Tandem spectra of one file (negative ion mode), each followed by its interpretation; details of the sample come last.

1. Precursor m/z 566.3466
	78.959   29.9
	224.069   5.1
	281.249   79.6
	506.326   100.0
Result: Likely formula C26H52NO7P ([M+HCOO]-, ion C27H53NO9P-). Class: Glycerophospholipids.
Peak formulas, by exact mass: 78.959 = O3P-; 224.069 = C7H15NO5P-; 281.249 = C18H33O2-; 506.326 = C25H49NO7P-

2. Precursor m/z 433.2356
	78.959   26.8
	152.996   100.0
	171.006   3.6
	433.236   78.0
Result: Likely formula C21H39O7P ([M-H]-, ion C21H38O7P-). Class: Glycerophospholipids.
Peak formulas, by exact mass: 78.959 = O3P-; 152.996 = C3H6O5P-; 433.236 = C21H38O7P- precursor

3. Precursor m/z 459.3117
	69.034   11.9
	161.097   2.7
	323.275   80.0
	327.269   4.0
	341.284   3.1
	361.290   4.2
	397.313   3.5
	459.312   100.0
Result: Composition C28H43O5-; not identified further. Class: Steroids and steroid derivatives.
Peak formulas, by exact mass: 69.034 = C4H5O-; 323.275 = C24H35-; 327.269 = C23H35O-; 361.290 = C27H37-; 459.312 = C28H43O5- precursor

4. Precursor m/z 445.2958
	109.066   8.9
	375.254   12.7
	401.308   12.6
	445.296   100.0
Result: Likely formula C27H42O5 ([M-H]-, ion C27H41O5-). Class: Steroids and steroid derivatives.
Candidates for C27H42O5 [M-H]-, with the chance of each: CC(CCCC(C)C1CCC2C3C(=O)CC4CC(=O)CCC4(C)C3CC(O)C12C)C(=O)O (in silico): 6%; CC(C)CCCC(C)C1CCC2C(C(=O)O)C(C3(C)CCC(=O)C=C3C(=O)O)CCC12C: 5%; none of these: 89%
Peak formulas, by exact mass: 109.066 = C7H9O-; 375.254 = C23H35O4-; 401.308 = C26H41O3-; 445.296 = C27H41O5- precursor

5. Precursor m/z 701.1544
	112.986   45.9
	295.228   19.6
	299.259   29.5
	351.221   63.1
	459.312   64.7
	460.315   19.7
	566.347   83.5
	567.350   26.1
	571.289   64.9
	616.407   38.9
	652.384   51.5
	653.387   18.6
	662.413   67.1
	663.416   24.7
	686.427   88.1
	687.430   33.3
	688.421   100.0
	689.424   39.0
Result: No annotation.

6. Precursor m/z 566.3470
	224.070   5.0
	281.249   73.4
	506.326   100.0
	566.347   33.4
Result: Likely formula C26H52NO7P ([M+HCOO]-, ion C27H53NO9P-). Class: Glycerophospholipids.
Peak formulas, by exact mass: 224.070 = C7H15NO5P-; 281.249 = C18H33O2-; 506.326 = C25H49NO7P-; 566.347 = C27H53NO9P- precursor

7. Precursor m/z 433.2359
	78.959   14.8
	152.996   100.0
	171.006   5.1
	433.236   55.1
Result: Likely formula C21H39O7P ([M-H]-, ion C21H38O7P-). Class: Glycerophospholipids.
Peak formulas, by exact mass: 78.959 = O3P-; 152.996 = C3H6O5P-; 171.006 = C3H8O6P-; 433.236 = C21H38O7P- precursor

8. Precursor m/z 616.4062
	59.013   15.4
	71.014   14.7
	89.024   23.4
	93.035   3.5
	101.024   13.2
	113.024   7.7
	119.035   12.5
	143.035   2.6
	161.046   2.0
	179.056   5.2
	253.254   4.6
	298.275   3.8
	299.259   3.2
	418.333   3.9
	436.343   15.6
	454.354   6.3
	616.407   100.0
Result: Composition C32H58NO10-; not identified further. Class: Fatty Acyls.
Peak formulas, by exact mass: 59.013 = C2H3O2-; 71.014 = C3H3O2-; 89.024 = C3H5O3-; 93.035 = C6H5O-; 101.024 = C4H5O3-; 113.024 = C5H5O3-; 119.035 = C4H7O4-; 143.035 = C6H7O4-; 161.046 = C6H9O5-; 179.056 = C6H11O6-; 253.254 = C17H33O-; 298.275 = C18H36NO2-; 299.259 = C18H35O3-; 418.333 = C26H44NO3-; 436.343 = C26H46NO4-; 454.354 = C26H48NO5-; 616.407 = C32H58NO10- precursor

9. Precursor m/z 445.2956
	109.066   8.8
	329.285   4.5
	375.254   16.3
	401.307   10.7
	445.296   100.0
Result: Likely formula C27H42O5 ([M-H]-, ion C27H41O5-). Class: Steroids and steroid derivatives.
Candidates for C27H42O5 [M-H]-, with the chance of each: CC(CCCC(C)C1CCC2C3C(=O)CC4CC(=O)CCC4(C)C3CC(O)C12C)C(=O)O (in silico): 6%; CC(C)CCCC(C)C1CCC2C(C(=O)O)C(C3(C)CCC(=O)C=C3C(=O)O)CCC12C: 5%; none of these: 89%
Peak formulas, by exact mass: 109.066 = C7H9O-; 329.285 = C23H37O-; 375.254 = C23H35O4-; 401.307 = C26H41O3-; 445.296 = C27H41O5- precursor

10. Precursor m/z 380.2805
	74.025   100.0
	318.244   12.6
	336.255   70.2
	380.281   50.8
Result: Likely formula C22H39NO4 ([M-H]-, ion C22H38NO4-). Class: Carboxylic acids and derivatives.
Peak formulas, by exact mass: 74.025 = C2H4NO2-; 318.244 = C20H32NO2-; 336.255 = C20H34NO3-; 380.281 = C22H38NO4- precursor

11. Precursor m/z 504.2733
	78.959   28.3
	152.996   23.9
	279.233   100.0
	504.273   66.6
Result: Likely formula C24H44NO8P ([M-H]-, ion C24H43NO8P-). Class: Glycerophospholipids.
Candidates for C24H44NO8P [M-H]-, with the chance of each: CCCCCC=CCC=CCCCCCCCC(=O)OCC(O)COP(=O)(O)OCCNC=O (in silico): 18%; CCCCC=CCC=CCCCCCCCC(=O)NCCOP(=O)(O)OCC(O)COC(C)=O: 6%; none of these: 76%
Peak formulas, by exact mass: 78.959 = O3P-; 152.996 = C3H6O5P-; 279.233 = C18H31O2-; 504.273 = C24H43NO8P- precursor

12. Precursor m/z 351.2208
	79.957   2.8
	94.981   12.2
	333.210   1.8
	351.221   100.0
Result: Likely formula C17H36O5S ([M-H]-, ion C17H35O5S-).
Candidates for C17H36O5S [M-H]-, with the chance of each: CCCCCCCCCCCCCCOCC(O)CS(=O)(=O)O (in silico): 8%; CCCCCCCCCCCCCCC(O)C(O)CS(=O)(=O)O (in silico): 7%; none of these: 85%
Peak formulas, by exact mass: 94.981 = CH3O3S-; 333.210 = C17H33O4S-; 351.221 = C17H35O5S- precursor

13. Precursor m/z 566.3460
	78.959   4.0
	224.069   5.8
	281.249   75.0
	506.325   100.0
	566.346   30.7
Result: Likely formula C26H52NO7P ([M+HCOO]-, ion C27H53NO9P-). Class: Glycerophospholipids.
Peak formulas, by exact mass: 78.959 = O3P-; 224.069 = C7H15NO5P-; 281.249 = C18H33O2-; 506.325 = C25H49NO7P-; 566.346 = C27H53NO9P- precursor

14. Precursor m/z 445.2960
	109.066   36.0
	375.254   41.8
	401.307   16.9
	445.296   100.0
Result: Likely formula C27H42O5 ([M-H]-, ion C27H41O5-). Class: Steroids and steroid derivatives.
Candidates for C27H42O5 [M-H]-, with the chance of each: CC(CCCC(C)C1CCC2C3C(=O)CC4CC(=O)CCC4(C)C3CC(O)C12C)C(=O)O (in silico): 6%; CC(C)CCCC(C)C1CCC2C(C(=O)O)C(C3(C)CCC(=O)C=C3C(=O)O)CCC12C: 5%; none of these: 89%
Peak formulas, by exact mass: 109.066 = C7H9O-; 375.254 = C23H35O4-; 401.307 = C26H41O3-; 445.296 = C27H41O5- precursor

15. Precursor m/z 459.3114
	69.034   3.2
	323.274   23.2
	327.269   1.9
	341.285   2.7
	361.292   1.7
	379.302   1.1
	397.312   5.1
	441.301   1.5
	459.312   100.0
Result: Composition C28H43O5-; not identified further. Class: Steroids and steroid derivatives.
Peak formulas, by exact mass: 69.034 = C4H5O-; 323.274 = C24H35-; 327.269 = C23H35O-; 341.285 = C24H37O-; 397.312 = C27H41O2-; 441.301 = C28H41O4-; 459.312 = C28H43O5- precursor

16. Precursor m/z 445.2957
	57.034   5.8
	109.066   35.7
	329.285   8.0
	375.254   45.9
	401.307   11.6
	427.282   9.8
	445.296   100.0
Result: Composition C27H41O5-; not identified further. Class: Steroids and steroid derivatives.
Peak formulas, by exact mass: 57.034 = C3H5O-; 109.066 = C7H9O-; 329.285 = C23H37O-; 375.254 = C23H35O4-; 401.307 = C26H41O3-; 445.296 = C27H41O5- precursor

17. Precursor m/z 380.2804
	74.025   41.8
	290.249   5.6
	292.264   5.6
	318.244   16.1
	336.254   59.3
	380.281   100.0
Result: Likely formula C22H39NO4 ([M-H]-, ion C22H38NO4-). Class: Carboxylic acids and derivatives.
Peak formulas, by exact mass: 74.025 = C2H4NO2-; 290.249 = C19H32NO-; 292.264 = C19H34NO-; 318.244 = C20H32NO2-; 336.254 = C20H34NO3-; 380.281 = C22H38NO4- precursor

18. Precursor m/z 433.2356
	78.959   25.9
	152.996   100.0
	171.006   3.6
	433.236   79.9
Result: Likely formula C21H39O7P ([M-H]-, ion C21H38O7P-). Class: Glycerophospholipids.
Peak formulas, by exact mass: 78.959 = O3P-; 152.996 = C3H6O5P-; 433.236 = C21H38O7P- precursor

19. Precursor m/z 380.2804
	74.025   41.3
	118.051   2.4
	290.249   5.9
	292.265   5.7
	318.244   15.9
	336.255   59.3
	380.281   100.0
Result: Likely formula C22H39NO4 ([M-H]-, ion C22H38NO4-). Class: Carboxylic acids and derivatives.
Peak formulas, by exact mass: 74.025 = C2H4NO2-; 290.249 = C19H32NO-; 292.265 = C19H34NO-; 318.244 = C20H32NO2-; 336.255 = C20H34NO3-; 380.281 = C22H38NO4- precursor

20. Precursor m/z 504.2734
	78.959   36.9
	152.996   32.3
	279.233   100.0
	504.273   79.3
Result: Likely formula C24H44NO8P ([M-H]-, ion C24H43NO8P-). Class: Glycerophospholipids.
Candidates for C24H44NO8P [M-H]-, with the chance of each: CCCCCC=CCC=CCCCCCCCC(=O)OCC(O)COP(=O)(O)OCCNC=O (in silico): 18%; CCCCC=CCC=CCCCCCCCC(=O)NCCOP(=O)(O)OCC(O)COC(C)=O: 6%; none of these: 76%
Peak formulas, by exact mass: 78.959 = O3P-; 152.996 = C3H6O5P-; 279.233 = C18H31O2-; 504.273 = C24H43NO8P- precursor

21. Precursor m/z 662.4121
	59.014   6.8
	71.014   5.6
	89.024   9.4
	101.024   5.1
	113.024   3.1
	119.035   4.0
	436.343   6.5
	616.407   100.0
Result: Composition C33H60NO12-; not identified further.
Peak formulas, by exact mass: 59.014 = C2H3O2-; 71.014 = C3H3O2-; 89.024 = C3H5O3-; 101.024 = C4H5O3-; 119.035 = C4H7O4-; 436.343 = C26H46NO4-; 616.407 = C32H58NO10-

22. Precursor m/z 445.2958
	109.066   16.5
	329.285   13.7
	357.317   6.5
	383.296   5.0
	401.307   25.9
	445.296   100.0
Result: Composition C27H41O5-; not identified further.
Peak formulas, by exact mass: 109.066 = C7H9O-; 329.285 = C23H37O-; 357.317 = C25H41O-; 383.296 = C26H39O2-; 401.307 = C26H41O3-; 445.296 = C27H41O5- precursor

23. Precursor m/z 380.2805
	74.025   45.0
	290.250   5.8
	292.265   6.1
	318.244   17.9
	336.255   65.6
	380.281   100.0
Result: Likely formula C22H39NO4 ([M-H]-, ion C22H38NO4-). Class: Carboxylic acids and derivatives.
Peak formulas, by exact mass: 74.025 = C2H4NO2-; 290.250 = C19H32NO-; 292.265 = C19H34NO-; 318.244 = C20H32NO2-; 336.255 = C20H34NO3-; 380.281 = C22H38NO4- precursor

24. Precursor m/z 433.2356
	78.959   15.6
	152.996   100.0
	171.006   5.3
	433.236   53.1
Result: Likely formula C21H39O7P ([M-H]-, ion C21H38O7P-). Class: Glycerophospholipids.
Peak formulas, by exact mass: 78.959 = O3P-; 152.996 = C3H6O5P-; 171.006 = C3H8O6P-; 433.236 = C21H38O7P- precursor

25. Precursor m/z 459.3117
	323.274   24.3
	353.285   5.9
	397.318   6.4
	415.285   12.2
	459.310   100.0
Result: Composition C28H43O5-; not identified further. Class: Steroids and steroid derivatives.
Peak formulas, by exact mass: 323.274 = C24H35-; 353.285 = C25H37O-; 415.285 = C26H39O4-; 459.310 = C28H43O5- precursor

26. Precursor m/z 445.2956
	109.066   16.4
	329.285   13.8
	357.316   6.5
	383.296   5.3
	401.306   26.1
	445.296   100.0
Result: Composition C27H41O5-; not identified further.
Peak formulas, by exact mass: 109.066 = C7H9O-; 329.285 = C23H37O-; 357.316 = C25H41O-; 383.296 = C26H39O2-; 401.306 = C26H41O3-; 445.296 = C27H41O5- precursor

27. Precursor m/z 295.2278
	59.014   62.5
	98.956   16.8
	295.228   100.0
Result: Likely formula C18H32O3 ([M-H]-, ion C18H31O3-). Class: Fatty Acyls.
Peak formulas, by exact mass: 59.014 = C2H3O2-; 295.228 = C18H31O3- precursor

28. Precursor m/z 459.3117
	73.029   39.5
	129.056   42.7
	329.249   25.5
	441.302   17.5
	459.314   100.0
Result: Composition C28H43O5-; not identified further. Class: Steroids and steroid derivatives.
Peak formulas, by exact mass: 73.029 = C3H5O2-; 129.056 = C6H9O3-; 329.249 = C22H33O2-; 441.302 = C28H41O4-; 459.314 = C28H43O5- precursor

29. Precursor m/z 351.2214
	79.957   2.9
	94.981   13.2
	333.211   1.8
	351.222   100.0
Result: Likely formula C17H36O5S ([M-H]-, ion C17H35O5S-).
Candidates for C17H36O5S [M-H]-, with the chance of each: CCCCCCCCCCCCCCOCC(O)CS(=O)(=O)O (in silico): 8%; CCCCCCCCCCCCCCC(O)C(O)CS(=O)(=O)O (in silico): 7%; none of these: 85%
Peak formulas, by exact mass: 94.981 = CH3O3S-; 333.211 = C17H33O4S-; 351.222 = C17H35O5S- precursor
